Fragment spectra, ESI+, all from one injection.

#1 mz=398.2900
81.0701,0.18 = C6H9+
95.0856,0.15 = C7H11+
105.0700,0.15 = C8H9+
107.0856,0.17 = C8H11+
109.1013,0.15 = C8H13+
119.0858,0.10 = C9H11+
121.1013,0.16 = C9H13+
133.1013,0.16 = C10H13+
135.1169,0.12 = C10H15+
145.1014,0.16 = C11H13+
147.1169,0.18 = C11H15+
157.1015,0.10 = C12H13+
159.1171,0.32 = C12H15+
161.1326,0.17 = C12H17+
173.1326,0.13 = C13H17+
253.1952,0.42 = C19H25+
254.1994,0.12
271.2056,0.25 = C19H27O+
281.2264,0.13 = C21H29+
299.2004,0.11 = C20H27O2+ (loss of C2H13NO3)
299.2368,0.24 = C21H31O+ (loss of CH9NO4)
309.2210,0.18 = C22H29O+ (loss of H11NO4)
327.2320,1.00 = C22H31O2+ (loss of H9NO3)
328.2354,0.26
345.2430,0.77 = C22H33O3+ (loss of 2 H2O + NH3)
346.2461,0.18
363.2563,0.22
381.2422,0.10
Interpretation: Likely formula C22H36O5 ([M+NH4]+, ion C22H40NO5+). Class: Steroids and steroid derivatives. Estimated probability 0.96. RT 3.6 min.
Candidates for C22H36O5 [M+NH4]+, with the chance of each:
Dinorhyocholic acid, CC(C(=O)O)C1CCC2C3C(O)C(O)C4CC(O)CCC4(C)C3CCC12C: 11%
Dinoravicholic acid, CC(C(=O)O)C1C(O)CC2C3C(O)CC4CC(O)CCC4(C)C3CCC21C: 7%
CC(C(=O)O)C1CCC2C3CCC4CC(O)(O)CCC4(C)C3CC(O)C12C: 4%
not listed: 78%

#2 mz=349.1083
81.0702,0.02 = C6H9+
85.0650,0.03 = C5H9O+
95.0856,0.02 = C7H11+
99.0442,0.01 = C5H7O2+
105.0701,0.02 = C8H9+
107.0855,0.02 = C8H11+
109.1013,0.01 = C8H13+
119.0857,0.01 = C9H11+
121.1013,0.02 = C9H13+
133.1013,0.01 = C10H13+
145.1014,0.01 = C11H13+
147.1170,0.02 = C11H15+
157.1012,0.01 = C12H13+
159.1171,0.01 = C12H15+
171.1168,0.01 = C13H15+
229.1225,0.03
247.1330,0.04 = C15H19O3+
267.1743,0.02
269.1148,0.13 = C15H18NaO3+ (loss of CH4O2S)
270.1179,0.02
285.1849,0.05
295.2053,0.02
303.1951,0.03
313.2159,0.02
331.1906,0.07
331.2275,0.01
332.1933,0.02
349.1086,1.00 = C16H22NaO5S+ (precursor)
Interpretation: Likely formula C16H22O5S ([M+Na]+, ion C16H22NaO5S+). Estimated probability 0.92. RT 3.6 min.

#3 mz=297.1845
95.0493,0.04
111.0442,0.09 = C6H7O2+
113.0598,0.06 = C6H9O2+
131.0856,0.06 = C10H11+
143.0856,0.05 = C11H11+
147.1169,0.05 = C11H15+
159.1172,0.04
167.0856,0.08 = C13H11+
169.1012,0.04
173.1327,0.18 = C13H17+
181.1014,0.07 = C14H13+
185.1325,0.04
187.1484,0.06 = C14H19+
195.1173,0.05 = C15H15+
197.1327,0.06 = C15H17+
209.1327,1.00 = C16H17+ (loss of C4H8O2)
210.1361,0.18
211.1481,0.04
232.1414,0.04
237.1276,0.07 = C17H17O+ (loss of C3H8O)
251.1796,0.83 = C19H23+ (loss of CH2O2)
252.1830,0.17
261.1123,0.46
261.1483,0.16
262.1157,0.11
262.1516,0.05
279.1234,0.05
297.1854,0.54 = C20H25O2+ (precursor)
Interpretation: Composition C20H25O2+; not identified further. Another ion of the same compound would help confirm this. Estimated probability 0.97. RT 3.6 min.

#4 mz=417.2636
81.0701,0.33 = C6H9+
93.0700,0.26 = C7H9+
95.0856,0.30 = C7H11+
105.0699,0.26 = C8H9+
107.0856,0.54 = C8H11+
109.1013,0.36 = C8H13+
119.0856,0.25 = C9H11+
121.1013,0.28 = C9H13+
133.1014,0.23 = C10H13+
135.0805,0.33 = C9H11O+
145.1013,0.26 = C11H13+
151.0754,0.22 = C9H11O2+
159.1171,0.22 = C12H15+
167.0706,0.45 = C9H11O3+
181.0498,0.31 = C9H9O4+
191.0703,0.26 = C11H11O3+
227.1438,0.22 = C16H19O+
241.1227,0.30 = C16H17O2+
255.1382,0.25 = C17H19O2+
273.1484,0.48 = C17H21O3+
353.2480,0.29 = C24H33O2+ (loss of CH2O2 + H2O)
363.2319,0.47 = C25H31O2+ (loss of 3 H2O)
375.2514,0.40 = C23H35O4+ (loss of C2H2O)
381.2423,1.00 = C25H33O3+ (loss of 2 H2O)
382.2459,0.35
399.2528,0.87 = C25H35O4+ (loss of H2O)
400.2570,0.29
417.2683,0.49 = C25H37O5+ (precursor)
Interpretation: Composition C25H37O5+; not identified further. Estimated probability 1.00. RT 3.6 min.

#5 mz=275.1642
81.0701,0.03
95.0856,0.17 = C7H11+
107.0492,0.27 = C7H7O+
107.0856,0.04
108.0525,0.02
109.1012,0.22 = C8H13+
110.1045,0.02
121.0648,0.10 = C8H9O+
121.1012,0.08 = C9H13+
133.0648,0.20 = C9H9O+
134.0682,0.02
147.0805,1.00 = C10H11O+
148.0838,0.12
159.0806,0.22 = C11H11O+
160.0838,0.03
173.0963,0.05 = C12H13O+
229.1589,0.29 = C16H21O+ (loss of CH2O2)
229.1927,0.04
230.1622,0.06
257.1534,0.02
275.1639,0.03 = C17H23O3+ (precursor)
Interpretation: Composition C17H23O3+; not identified further. Class: Prenol lipids. Estimated probability 1.00. RT 3.6 min.

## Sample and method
Sample origin: Rattus norvegicus
Instrument: Q Exactive
Study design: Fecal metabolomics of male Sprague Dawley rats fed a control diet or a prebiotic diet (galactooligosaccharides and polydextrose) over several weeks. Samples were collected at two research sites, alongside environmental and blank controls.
Material: feces
Study: ONR RatStudy
Keywords: Sleep Deprivation
MassIVE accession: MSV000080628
